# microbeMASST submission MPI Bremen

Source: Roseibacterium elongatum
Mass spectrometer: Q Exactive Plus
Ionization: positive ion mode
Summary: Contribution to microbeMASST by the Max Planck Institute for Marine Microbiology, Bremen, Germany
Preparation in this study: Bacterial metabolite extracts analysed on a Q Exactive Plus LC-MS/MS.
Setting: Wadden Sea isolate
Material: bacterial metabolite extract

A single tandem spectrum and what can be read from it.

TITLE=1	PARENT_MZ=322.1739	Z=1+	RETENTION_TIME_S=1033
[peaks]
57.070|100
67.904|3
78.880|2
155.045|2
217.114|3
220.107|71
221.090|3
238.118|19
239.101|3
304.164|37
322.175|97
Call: C16H24N3O4+; most likely C16H23N3O4 as [M+H]+. No structure assigned. Estimated probability 0.86.
Peak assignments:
- 322.175 precursor
- 304.164 C16H22N3O3+ (H2O lost)
- 238.118 C11H16N3O3+ (C5H8O lost)
- 220.107 C11H14N3O2+
- 57.070 C4H9+
